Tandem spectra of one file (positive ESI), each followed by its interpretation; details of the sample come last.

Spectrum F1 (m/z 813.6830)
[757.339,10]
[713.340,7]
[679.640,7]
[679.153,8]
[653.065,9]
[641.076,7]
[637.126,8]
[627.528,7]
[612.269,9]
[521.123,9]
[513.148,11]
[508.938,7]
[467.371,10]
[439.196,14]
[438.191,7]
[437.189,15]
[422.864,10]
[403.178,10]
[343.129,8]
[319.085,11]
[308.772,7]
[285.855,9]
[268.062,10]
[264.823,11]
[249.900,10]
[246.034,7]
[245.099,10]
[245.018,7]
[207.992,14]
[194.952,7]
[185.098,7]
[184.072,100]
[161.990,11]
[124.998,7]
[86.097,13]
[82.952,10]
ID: Fragments are those of a sphingomyelin. Mass fits SM 42:2;O2, C47H93N2O6P, as [M+H]+. It comes off at 6.3 min.
Assigned peaks: 86.097: C5H12N+ | 124.998: C4HN2O3+ | 184.072: C5H15NO4P+

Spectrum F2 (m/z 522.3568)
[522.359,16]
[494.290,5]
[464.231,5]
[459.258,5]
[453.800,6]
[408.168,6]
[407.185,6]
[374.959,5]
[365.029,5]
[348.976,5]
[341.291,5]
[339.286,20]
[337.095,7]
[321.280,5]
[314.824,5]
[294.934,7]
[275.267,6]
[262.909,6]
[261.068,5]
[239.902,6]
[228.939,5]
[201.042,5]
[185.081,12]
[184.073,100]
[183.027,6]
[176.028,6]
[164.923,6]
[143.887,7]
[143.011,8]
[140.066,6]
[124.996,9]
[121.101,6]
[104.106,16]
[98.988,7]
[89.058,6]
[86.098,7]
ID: LPC 18:1, C26H52NO7P, [M+H]+; lysophosphatidylcholine by its class-specific fragments. Double-bond position and branching are not determined. It comes off at 6.8 min.
Assigned peaks: 104.106: C5H14NO+ | 121.101: C9H13+ | 143.011: C2H8O5P+ | 184.073: C5H15NO4P+ | 185.081: C9H13O4+ | 321.280: C21H37O2+ | 522.359: C26H53NO7P+ (precursor)

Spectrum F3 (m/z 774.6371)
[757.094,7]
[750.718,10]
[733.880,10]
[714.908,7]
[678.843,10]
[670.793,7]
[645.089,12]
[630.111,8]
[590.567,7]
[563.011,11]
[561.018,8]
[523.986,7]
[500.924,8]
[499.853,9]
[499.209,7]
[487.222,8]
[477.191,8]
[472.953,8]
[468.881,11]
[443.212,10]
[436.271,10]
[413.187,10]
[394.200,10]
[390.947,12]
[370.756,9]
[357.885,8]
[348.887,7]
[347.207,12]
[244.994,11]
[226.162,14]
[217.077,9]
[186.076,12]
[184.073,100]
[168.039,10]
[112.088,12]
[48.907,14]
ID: Level 3: PC O-36:1 | C44H88NO7P | [M+H]+. It comes off at 6.9 min.
Assigned peaks: 184.073: C5H15NO4P+

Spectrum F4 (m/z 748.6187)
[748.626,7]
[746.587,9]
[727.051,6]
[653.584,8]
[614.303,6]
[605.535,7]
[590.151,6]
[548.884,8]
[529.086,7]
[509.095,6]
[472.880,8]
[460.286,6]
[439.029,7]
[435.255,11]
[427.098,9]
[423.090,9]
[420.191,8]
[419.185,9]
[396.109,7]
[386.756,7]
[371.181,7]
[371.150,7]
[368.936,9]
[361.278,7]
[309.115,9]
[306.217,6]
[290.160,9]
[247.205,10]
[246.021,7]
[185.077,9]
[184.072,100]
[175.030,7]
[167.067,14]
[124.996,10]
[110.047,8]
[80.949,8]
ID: ether phosphatidylcholine; PC O-34:0; C42H86NO7P; [M+H]+. It comes off at 7.2 min.
Assigned peaks: 247.205: C17H27O+ | 306.217: C15H33NO3P+ | 748.626: C42H87NO7P+ (precursor)

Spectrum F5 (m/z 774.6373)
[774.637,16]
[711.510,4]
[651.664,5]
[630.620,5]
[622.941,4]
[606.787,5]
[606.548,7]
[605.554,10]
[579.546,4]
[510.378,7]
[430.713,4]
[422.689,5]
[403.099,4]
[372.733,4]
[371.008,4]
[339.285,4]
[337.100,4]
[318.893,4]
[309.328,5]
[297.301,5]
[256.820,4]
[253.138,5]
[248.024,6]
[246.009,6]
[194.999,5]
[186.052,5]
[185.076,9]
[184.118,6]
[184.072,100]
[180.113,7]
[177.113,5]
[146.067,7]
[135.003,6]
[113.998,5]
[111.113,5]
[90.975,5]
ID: Level 3: PC O-36:1 | C44H88NO7P | [M+H]+. It comes off at 7.5 min.
Assigned peaks: 184.072: C5H15NO4P+ | 186.052: C4H13NO5P+ | 579.546: C41H71O+ (loss of C3H18NO6P) | 606.548: C38H72NO4+ (loss of C6H17O3P) | 630.620: C42H80NO2+ (loss of C2H9O5P) | 651.664: C43H87O3+ (loss of CH2NO4P) | 774.637: C44H89NO7P+ (precursor)

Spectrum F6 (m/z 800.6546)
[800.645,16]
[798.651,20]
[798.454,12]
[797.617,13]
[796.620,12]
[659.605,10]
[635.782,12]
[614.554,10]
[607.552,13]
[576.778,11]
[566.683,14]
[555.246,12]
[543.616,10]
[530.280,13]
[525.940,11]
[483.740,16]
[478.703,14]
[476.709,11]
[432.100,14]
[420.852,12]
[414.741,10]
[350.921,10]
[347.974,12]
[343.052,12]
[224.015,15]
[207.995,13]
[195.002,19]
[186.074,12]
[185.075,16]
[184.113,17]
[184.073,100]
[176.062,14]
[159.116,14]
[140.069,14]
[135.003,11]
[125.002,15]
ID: Level 3: PC O-38:2 | C46H90NO7P | [M+H]+. Sum composition; the individual chains are not resolved. It comes off at 7.5 min.
Assigned peaks: 159.116: C12H15+ | 184.073: C5H15NO4P+ | 184.113: C13H14N+ | 800.645: C46H91NO7P+ (precursor)

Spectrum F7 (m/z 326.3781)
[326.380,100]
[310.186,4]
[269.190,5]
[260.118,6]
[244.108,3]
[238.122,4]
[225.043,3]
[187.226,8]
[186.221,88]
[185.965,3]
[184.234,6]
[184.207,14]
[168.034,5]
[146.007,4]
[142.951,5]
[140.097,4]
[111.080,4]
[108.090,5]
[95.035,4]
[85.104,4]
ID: [M]+ of C22H48N: Didecyl-dimethylammonium, CCCCCCCCCC[N+](C)(C)CCCCCCCCCC, or an isomer much like it. Class: Organonitrogen compounds. Estimated probability 1.00. It comes off at 7.6 min.
Assigned peaks: 184.207: C12H26N+ (loss of C10H22) | 186.221: C12H28N+ (loss of C10H20) | 326.380: C22H48N+ (precursor)
Ranked candidates for C22H48N [M]+: Didecyl-dimethylammonium, CCCCCCCCCC[N+](C)(C)CCCCCCCCCC (0.44) | none of these (0.56)

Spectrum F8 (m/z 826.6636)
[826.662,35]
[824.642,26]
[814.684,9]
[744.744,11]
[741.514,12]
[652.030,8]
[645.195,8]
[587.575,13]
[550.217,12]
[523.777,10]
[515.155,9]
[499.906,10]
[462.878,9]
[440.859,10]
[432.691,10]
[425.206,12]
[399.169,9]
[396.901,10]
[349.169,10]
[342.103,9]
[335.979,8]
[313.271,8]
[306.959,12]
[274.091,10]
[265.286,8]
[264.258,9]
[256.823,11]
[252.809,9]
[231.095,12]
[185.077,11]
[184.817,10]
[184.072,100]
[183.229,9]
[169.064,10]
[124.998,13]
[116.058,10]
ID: [M+H]+ of PC O-40:3, C48H92NO7P (rule-based lipid annotation). Only the total of carbons and double bonds is known. It comes off at 7.7 min.
Assigned peaks: 169.064: C12H9O+ | 184.072: C5H15NO4P+ | 425.206: C22H34O6P+ | 587.575: C40H75O2+ | 826.662: C48H93NO7P+ (precursor)

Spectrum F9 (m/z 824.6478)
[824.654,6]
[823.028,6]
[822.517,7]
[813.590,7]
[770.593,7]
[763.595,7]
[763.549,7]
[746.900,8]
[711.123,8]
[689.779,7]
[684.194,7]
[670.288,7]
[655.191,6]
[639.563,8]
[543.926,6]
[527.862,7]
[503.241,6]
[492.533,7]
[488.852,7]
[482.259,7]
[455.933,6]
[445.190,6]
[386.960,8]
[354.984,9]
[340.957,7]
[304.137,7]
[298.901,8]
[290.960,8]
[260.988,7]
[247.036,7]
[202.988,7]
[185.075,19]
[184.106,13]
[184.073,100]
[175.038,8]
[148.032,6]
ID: ether phosphatidylcholine; PC O-40:4; C48H90NO7P; [M+H]+. It comes off at 7.7 min.
Assigned peaks: 175.038: C3H12O6P+ | 184.073: C5H15NO4P+ | 247.036: C9H12O6P+ | 763.595: C46H84O6P+ (loss of C2H7NO) | 824.654: C48H91NO7P+ (precursor)

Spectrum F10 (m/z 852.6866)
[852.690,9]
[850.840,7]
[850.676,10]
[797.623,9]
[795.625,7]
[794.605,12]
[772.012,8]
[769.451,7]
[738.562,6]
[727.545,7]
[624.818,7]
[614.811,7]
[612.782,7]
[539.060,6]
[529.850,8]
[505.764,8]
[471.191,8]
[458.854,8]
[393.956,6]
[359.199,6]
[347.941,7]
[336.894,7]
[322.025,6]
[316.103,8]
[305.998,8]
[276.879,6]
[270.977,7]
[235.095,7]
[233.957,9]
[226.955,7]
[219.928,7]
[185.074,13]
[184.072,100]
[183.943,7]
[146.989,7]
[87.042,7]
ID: [M+H]+ of PC O-42:4, C50H94NO7P (rule-based lipid annotation). Sum composition; the individual chains are not resolved. It comes off at 8.2 min.
Assigned peaks: 184.072: C5H15NO4P+ | 235.095: C13H15O4+ | 794.605: C46H85NO7P+ (loss of C4H10) | 795.625: C47H88O7P+ (loss of C3H7N) | 852.690: C50H95NO7P+ (precursor)

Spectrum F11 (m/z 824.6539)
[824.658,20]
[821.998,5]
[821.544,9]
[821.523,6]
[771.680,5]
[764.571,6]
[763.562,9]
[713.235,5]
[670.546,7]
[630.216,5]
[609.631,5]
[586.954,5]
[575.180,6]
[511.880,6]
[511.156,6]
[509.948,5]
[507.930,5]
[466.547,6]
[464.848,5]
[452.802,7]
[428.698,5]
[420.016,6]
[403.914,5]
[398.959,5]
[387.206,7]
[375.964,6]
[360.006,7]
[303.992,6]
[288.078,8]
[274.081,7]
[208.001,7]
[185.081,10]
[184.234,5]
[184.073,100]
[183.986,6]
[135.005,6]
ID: [M+H]+ of PC O-40:4, C48H90NO7P (rule-based lipid annotation). Sum composition; the individual chains are not resolved. It comes off at 8.2 min.
Assigned peaks: 184.073: C5H15NO4P+ | 185.081: C9H13O4+ | 208.001: C5H7NO6P+ | 288.078: C15H15NO3P+ | 387.206: C23H32O3P+ | 609.631: C44H81+ | 824.658: C48H91NO7P+ (precursor)

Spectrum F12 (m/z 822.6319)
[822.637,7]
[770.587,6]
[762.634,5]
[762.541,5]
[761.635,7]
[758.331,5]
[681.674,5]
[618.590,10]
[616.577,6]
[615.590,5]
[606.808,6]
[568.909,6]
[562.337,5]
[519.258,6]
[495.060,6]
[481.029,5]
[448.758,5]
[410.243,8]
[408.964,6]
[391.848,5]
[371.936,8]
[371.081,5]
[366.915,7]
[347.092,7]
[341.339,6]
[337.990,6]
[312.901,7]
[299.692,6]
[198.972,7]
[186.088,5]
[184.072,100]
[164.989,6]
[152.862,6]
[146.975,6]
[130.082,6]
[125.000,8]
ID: Lipid: PC O-40:5 (C48H88NO7P, [M+H]+). It comes off at 9.0 min.
Assigned peaks: 125.000: C2H6O4P+ | 184.072: C5H15NO4P+ | 186.088: C5H17NO4P+ | 616.577: C37H79NO3P+ | 770.587: C47H81NO5P+ (loss of CH8O2) | 822.637: C48H89NO7P+ (precursor)

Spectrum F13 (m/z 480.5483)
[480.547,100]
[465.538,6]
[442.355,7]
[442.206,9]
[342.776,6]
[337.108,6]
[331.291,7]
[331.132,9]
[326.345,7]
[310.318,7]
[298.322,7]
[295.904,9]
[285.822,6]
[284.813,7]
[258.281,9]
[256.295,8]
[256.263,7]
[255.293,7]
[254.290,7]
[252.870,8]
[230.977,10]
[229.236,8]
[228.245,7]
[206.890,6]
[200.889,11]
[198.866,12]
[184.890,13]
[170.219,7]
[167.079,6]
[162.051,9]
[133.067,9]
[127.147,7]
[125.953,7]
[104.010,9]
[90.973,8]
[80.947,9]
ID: Not annotated. It comes off at 10.0 min.

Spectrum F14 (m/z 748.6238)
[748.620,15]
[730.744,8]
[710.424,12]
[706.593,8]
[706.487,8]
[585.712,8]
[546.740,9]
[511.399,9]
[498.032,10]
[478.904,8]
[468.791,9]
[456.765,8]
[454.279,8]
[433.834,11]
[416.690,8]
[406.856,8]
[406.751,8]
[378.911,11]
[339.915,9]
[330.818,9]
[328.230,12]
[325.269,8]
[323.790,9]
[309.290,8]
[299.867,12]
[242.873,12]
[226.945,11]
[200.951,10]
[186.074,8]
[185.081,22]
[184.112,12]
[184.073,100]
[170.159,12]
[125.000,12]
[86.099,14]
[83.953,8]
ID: ether phosphatidylcholine; PC O-34:0; C42H86NO7P; [M+H]+. It comes off at 13.2 min.
Assigned peaks: 125.000: C2H6O4P+ | 184.073: C5H15NO4P+ | 184.112: C13H14N+ | 185.081: C9H13O4+ | 748.620: C42H87NO7P+ (precursor)

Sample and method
Sample origin: Homo sapiens
Acquired on: maXis
Material: mouth rinse
Method: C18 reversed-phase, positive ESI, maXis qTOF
Title: Cross Sectional CF Sputum Samples
Repository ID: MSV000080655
